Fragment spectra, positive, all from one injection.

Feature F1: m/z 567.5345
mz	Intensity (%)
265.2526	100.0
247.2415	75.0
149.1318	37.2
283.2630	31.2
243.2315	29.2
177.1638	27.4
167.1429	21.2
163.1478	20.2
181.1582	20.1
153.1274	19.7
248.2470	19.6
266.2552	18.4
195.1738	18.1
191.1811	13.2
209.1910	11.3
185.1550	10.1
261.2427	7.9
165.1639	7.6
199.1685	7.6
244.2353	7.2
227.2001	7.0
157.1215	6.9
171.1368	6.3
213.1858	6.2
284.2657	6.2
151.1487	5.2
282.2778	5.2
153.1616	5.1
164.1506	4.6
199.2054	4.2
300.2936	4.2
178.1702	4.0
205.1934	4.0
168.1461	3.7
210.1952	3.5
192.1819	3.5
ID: [M+H]+ of C36H70O4; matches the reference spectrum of C(CCCC)CCCCCCCCCC(=O)OC(CCCCCCCCCCCCCCCCCCC)C(=O)O. Branching and double-bond position are not determined by this spectrum. Retention 9.6 min.
Assigned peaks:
- 149.1318 = C11H17+
- 151.1487 = C11H19+
- 153.1274 = C10H17O+
- 157.1215 = C9H17O2+
- 163.1478 = C12H19+
- 165.1639 = C12H21+
- 167.1429 = C11H19O+
- 177.1638 = C13H21+
- 181.1582 = C12H21O+
- 195.1738 = C13H23O+
- 199.1685 = C12H23O2+
- 199.2054 = C13H27O+
- 213.1858 = C13H25O2+
- 227.2001 = C14H27O2+
- 243.2315 = C15H31O2+
- 247.2415 = C18H31+
- 261.2427 = C15H33O3+
- 265.2526 = C18H33O+
- 283.2630 = C18H35O2+

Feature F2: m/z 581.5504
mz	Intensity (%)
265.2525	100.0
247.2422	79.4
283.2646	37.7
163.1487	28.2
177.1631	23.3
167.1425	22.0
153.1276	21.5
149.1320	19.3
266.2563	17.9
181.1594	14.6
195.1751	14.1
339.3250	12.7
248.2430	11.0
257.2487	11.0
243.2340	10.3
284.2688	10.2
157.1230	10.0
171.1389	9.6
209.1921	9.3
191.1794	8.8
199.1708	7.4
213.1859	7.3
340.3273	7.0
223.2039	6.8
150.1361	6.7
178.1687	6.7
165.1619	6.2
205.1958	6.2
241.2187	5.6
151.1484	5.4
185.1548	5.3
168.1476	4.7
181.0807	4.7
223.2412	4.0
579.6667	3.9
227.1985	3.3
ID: Ion formula C37H73O4+; adduct and structure open. Likely class: Fatty Acyls. Confidence 1.00. Retention 10.1 min.
Assigned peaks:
- 149.1320 = C11H17+
- 151.1484 = C11H19+
- 153.1276 = C10H17O+
- 157.1230 = C9H17O2+
- 163.1487 = C12H19+
- 167.1425 = C11H19O+
- 177.1631 = C13H21+
- 181.1594 = C12H21O+
- 191.1794 = C14H23+
- 195.1751 = C13H23O+
- 205.1958 = C15H25+
- 247.2422 = C18H31+
- 257.2487 = C16H33O2+
- 265.2525 = C18H33O+
- 339.3250 = C22H43O2+

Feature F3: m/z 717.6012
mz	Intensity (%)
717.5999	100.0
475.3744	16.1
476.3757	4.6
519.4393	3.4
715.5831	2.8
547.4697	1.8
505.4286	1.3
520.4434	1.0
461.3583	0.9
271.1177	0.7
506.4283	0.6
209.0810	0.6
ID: C43H82NaO6+; most likely C43H82O6 as [M+Na]+. No structure assigned. Likely class: Glycerolipids. Confidence 0.98. Retention 10.6 min.
Assigned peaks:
- 461.3583 = C27H50NaO4+
- 475.3744 = C28H52NaO4+
- 717.5999 = C43H82NaO6+ precursor

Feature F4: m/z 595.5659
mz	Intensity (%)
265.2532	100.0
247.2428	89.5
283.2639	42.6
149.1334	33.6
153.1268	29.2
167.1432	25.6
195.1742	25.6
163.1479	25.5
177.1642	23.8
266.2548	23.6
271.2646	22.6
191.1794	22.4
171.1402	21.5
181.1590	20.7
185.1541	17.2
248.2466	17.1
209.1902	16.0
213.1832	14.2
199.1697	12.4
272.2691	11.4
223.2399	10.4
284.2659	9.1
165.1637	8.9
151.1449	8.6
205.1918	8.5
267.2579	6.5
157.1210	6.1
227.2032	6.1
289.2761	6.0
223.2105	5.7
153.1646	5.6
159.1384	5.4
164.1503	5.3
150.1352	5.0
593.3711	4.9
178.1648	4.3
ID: [M+H]+ of C38H74O4; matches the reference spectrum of CCCCCCCCCCCCCCCCCCCC(OC(=O)CCCCCCCCCCCCCCCC)C(=O)O. Branching and double-bond position are not determined by this spectrum. Retention 10.9 min.
Assigned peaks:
- 149.1334 = C11H17+
- 153.1268 = C10H17O+
- 163.1479 = C12H19+
- 165.1637 = C12H21+
- 167.1432 = C11H19O+
- 177.1642 = C13H21+
- 181.1590 = C12H21O+
- 185.1541 = C11H21O2+
- 191.1794 = C14H23+
- 195.1742 = C13H23O+
- 199.1697 = C12H23O2+
- 209.1902 = C14H25O+
- 247.2428 = C18H31+
- 265.2532 = C18H33O+
- 283.2639 = C18H35O2+

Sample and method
Mass spectrometer: maXis
Run type: standard
Method: LC-MS/MS, maXis Q-ToF, positive mode
Material: synthetic acyl ester mixture with fatty acid C15:0
Title: Synthetic mixtures of acyl esters
Repository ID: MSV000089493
